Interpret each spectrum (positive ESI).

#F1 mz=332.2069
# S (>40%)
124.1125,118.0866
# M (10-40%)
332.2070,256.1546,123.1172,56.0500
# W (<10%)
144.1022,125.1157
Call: Tentative composition C16H30NO6+. (p = 0.84). Eluted at 584 s.

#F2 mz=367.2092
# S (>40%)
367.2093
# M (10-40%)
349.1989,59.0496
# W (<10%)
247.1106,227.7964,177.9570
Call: Ion formula C18H32NaO6+; adduct and structure open. (p = 0.95). Eluted at 570 s.
Possible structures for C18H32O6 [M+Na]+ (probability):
- bis(2-hydroxypropyl) 2-[(E)-oct-2-enyl]butanedioate, CCCCCC=CCC(CC(=O)OCC(C)O)C(=O)OCC(C)O, p=0.06
- bis(2-hydroxypropyl) 2-[(E)-oct-3-enyl]butanedioate, CCCCC=CCCC(CC(=O)OCC(C)O)C(=O)OCC(C)O, p=0.05
- bis(2-hydroxypropyl) 2-[(E)-oct-4-enyl]butanedioate, CCCC=CCCCC(CC(=O)OCC(C)O)C(=O)OCC(C)O, p=0.03
- bis(2-hydroxypropyl) 2-[(E)-oct-5-enyl]butanedioate, CCC=CCCCCC(CC(=O)OCC(C)O)C(=O)OCC(C)O, p=0.03
- bis(2-hydroxypropyl) 2-[(E)-oct-6-enyl]butanedioate, CC=CCCCCCC(CC(=O)OCC(C)O)C(=O)OCC(C)O, p=0.03
- something else, p=0.80

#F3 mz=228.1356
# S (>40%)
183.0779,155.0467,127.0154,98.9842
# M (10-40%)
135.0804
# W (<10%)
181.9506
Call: Likely formula C8H19O4P ([M+NH4]+, ion C8H23NO4P+). (p = 0.96). Eluted at 560 s.
Possible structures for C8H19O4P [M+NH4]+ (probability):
- butyl diethyl phosphate, CCCCOP(=O)(OCC)OCC, p=0.40
- diethyl 2-methylpropyl phosphate, CCOP(=O)(OCC)OCC(C)C, p=0.03
- something else, p=0.57

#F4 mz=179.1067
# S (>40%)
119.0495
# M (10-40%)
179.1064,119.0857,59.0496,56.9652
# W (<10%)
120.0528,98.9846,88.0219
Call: Likely formula C11H14O2 ([M+H]+, ion C11H15O2+). (p = 0.91). Eluted at 577 s.

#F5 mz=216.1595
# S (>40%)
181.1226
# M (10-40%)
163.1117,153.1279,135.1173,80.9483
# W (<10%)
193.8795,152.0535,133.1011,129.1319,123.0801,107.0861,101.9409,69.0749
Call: Ion formula C11H22NO3+; adduct and structure open. (p = 0.99). Eluted at 589 s.

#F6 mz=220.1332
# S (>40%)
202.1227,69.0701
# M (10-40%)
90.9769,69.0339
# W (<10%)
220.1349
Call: Likely formula C13H17NO2 ([M+H]+, ion C13H18NO2+). (p = 0.90). Eluted at 604 s.

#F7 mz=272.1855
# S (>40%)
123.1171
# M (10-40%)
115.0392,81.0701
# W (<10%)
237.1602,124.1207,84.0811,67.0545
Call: Ion formula C14H26NO4+; adduct and structure open. (p = 1.00). Eluted at 557 s.

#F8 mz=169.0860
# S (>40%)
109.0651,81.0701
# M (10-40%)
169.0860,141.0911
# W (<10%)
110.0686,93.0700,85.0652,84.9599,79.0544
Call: Ion formula C9H13O3+; adduct and structure open. (p = 1.00). Eluted at 587 s.

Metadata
Method: positive mode, data-dependent MS2, Q Exactive
Run type: pooled QC
Title: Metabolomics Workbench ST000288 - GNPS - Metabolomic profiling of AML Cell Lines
